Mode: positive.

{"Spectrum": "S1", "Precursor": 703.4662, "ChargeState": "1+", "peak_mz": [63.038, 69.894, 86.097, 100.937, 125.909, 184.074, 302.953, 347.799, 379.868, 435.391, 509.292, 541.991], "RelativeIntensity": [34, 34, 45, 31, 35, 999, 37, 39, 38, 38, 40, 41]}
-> Unassigned. Observed at 16.3 min. Energy setting: 30.

{"Spectrum": "S2", "Precursor": 452.2030, "ChargeState": "1+", "peak_mz": [57.034, 63.063, 65.942, 69.011, 71.086, 75.045, 80.012, 93.055, 97.065, 99.045, 104.071, 106.066, 109.102, 132.045, 150.056, 225.103, 269.092, 320.830, 325.119, 343.129, 417.166, 418.173], "RelativeIntensity": [244, 35, 37, 31, 33, 445, 32, 999, 34, 59, 36, 92, 43, 282, 135, 39, 132, 53, 44, 145, 146, 45], "annotation": ["C3H5O+", "", "", "", "", "C3H7O2+", "", "C3H9O3+", "", "C5H7O2+", "", "C7H8N+", "C8H13+", "C8H6NO+", "C8H8NO2+", "", "", "", "C18H17N2O4+ (loss of C3H13NO4)", "C18H19N2O5+ (loss of C3H11NO3)", "C21H25N2O7+ (loss of H2O + NH3)", ""]}
-> Ion C21H30N3O8+, likely [M+NH4]+ of C21H26N2O8; structure open. Class: Benzene and substituted derivatives. Observed at 16.2 min. Energy setting: 30.
Candidates for C21H26N2O8 [M+NH4]+, with the chance of each: 21% O=C(Nc1ccc(Cc2ccc(NC(=O)OCC(O)CO)cc2)cc1)OCC(O)CO (in silico); 6% O=C(Nc1ccc(Cc2ccc(NC(=O)OC(CO)CO)cc2)cc1)OC(CO)CO; 73% something else

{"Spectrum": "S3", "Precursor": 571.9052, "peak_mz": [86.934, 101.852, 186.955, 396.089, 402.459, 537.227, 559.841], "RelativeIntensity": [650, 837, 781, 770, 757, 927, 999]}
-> Unknown. Observed at 16.0 min. Energy setting: 30.

{"Spectrum": "S4", "Precursor": 320.2430, "ChargeState": "1+", "peak_mz": [55.055, 57.071, 59.050, 69.071, 70.074, 71.050, 83.086, 97.065, 109.102, 111.117, 112.121, 129.128, 130.132, 149.024, 199.169, 200.173, 215.164, 236.949, 254.932, 256.889], "RelativeIntensity": [17, 16, 32, 231, 14, 18, 13, 13, 29, 999, 105, 190, 18, 44, 124, 13, 18, 10, 11, 15], "annotation": ["", "", "", "C5H9+", "", "", "", "", "", "C8H15+", "", "C8H17O+ (loss of C8H17NO4)", "", "", "C12H23O2+ (loss of C4H11NO3)", "", "", "", "", ""]}
-> Ion C16H34NO5+, likely [M+NH4]+ of C16H30O5; structure open. Observed at 16.1 min. Energy setting: 30.

{"Spectrum": "S5", "Precursor": 287.2216, "ChargeState": "1+", "peak_mz": [55.055, 69.071, 70.074, 71.050, 83.086, 89.061, 111.117, 112.121, 199.169], "RelativeIntensity": [23, 491, 25, 24, 18, 13, 999, 92, 24], "annotation": ["C4H7+", "C5H9+", "", "C4H7O+ from *C(=O)C(C)C", "", "", "C8H15+ (loss of C8H16O4)", "", ""]}
-> Putatively 2,2,4-Trimethyl-1,3-pentadienol diisobutyrate (C16H30O4, [M+H]+): CC(C)C(=O)OCC(C)(C)C(OC(=O)C(C)C)C(C)C. Belongs to Carboxylic acids and derivatives. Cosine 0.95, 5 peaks. Observed at 16.1 min. Energy setting: 30.

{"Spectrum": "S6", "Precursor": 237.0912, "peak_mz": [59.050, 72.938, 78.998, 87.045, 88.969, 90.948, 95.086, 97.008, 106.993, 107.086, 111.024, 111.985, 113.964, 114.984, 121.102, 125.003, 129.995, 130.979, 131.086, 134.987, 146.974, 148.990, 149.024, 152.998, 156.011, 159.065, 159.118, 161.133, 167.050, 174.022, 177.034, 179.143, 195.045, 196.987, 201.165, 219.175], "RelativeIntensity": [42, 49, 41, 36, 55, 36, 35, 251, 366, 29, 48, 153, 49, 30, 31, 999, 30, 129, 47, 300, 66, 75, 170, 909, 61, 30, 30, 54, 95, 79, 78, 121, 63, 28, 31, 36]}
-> Unknown. Observed at 16.1 min. Energy setting: 30.

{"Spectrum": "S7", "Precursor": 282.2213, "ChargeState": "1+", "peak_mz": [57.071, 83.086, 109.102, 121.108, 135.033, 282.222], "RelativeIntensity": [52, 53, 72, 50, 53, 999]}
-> Unassigned. Observed at 16.0 min. Energy setting: 30.

{"Spectrum": "S8", "Precursor": 234.1336, "ChargeState": "1+", "peak_mz": [55.055, 57.071, 59.050, 69.070, 71.050, 83.087, 89.060, 90.948, 101.060, 101.097, 109.101, 111.045, 111.081, 111.117, 112.049, 113.964, 128.951, 129.055, 129.128, 131.975, 141.959, 151.939, 155.070, 156.074, 157.087, 159.970, 173.081, 173.116, 174.085, 177.956, 179.107, 193.930, 199.097, 217.085, 217.107, 218.110], "RelativeIntensity": [35, 38, 26, 35, 15, 14, 48, 17, 67, 38, 29, 159, 14, 38, 14, 24, 19, 80, 21, 25, 36, 31, 246, 23, 16, 45, 536, 15, 46, 43, 19, 28, 88, 25, 999, 115], "annotation": ["", "", "", "", "", "", "C4H9O2+ (loss of C6H11NO3)", "", "C5H9O2+ (loss of C5H11NO3)", "", "", "C6H7O2+ (loss of C4H13NO3)", "", "", "", "", "", "C6H9O3+ (loss of C4H11NO2)", "", "", "", "", "C8H11O3+ (loss of C2H9NO2)", "", "", "", "C8H13O4+ (loss of C2H7NO)", "", "", "", "", "", "C10H15O4+ (loss of H2O + NH3)", "", "C10H17O5+ (loss of NH3)", ""]}
-> Composition C10H20NO5+; not identified further. Observed at 16.1 min. Energy setting: 30.

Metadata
Species named by the depositors: Reticulitermes speratus
Instrument: Q Exactive
Sample: tissue: King food; organism: Reticulitermes speratus; isolate: KF_MT552
Accession: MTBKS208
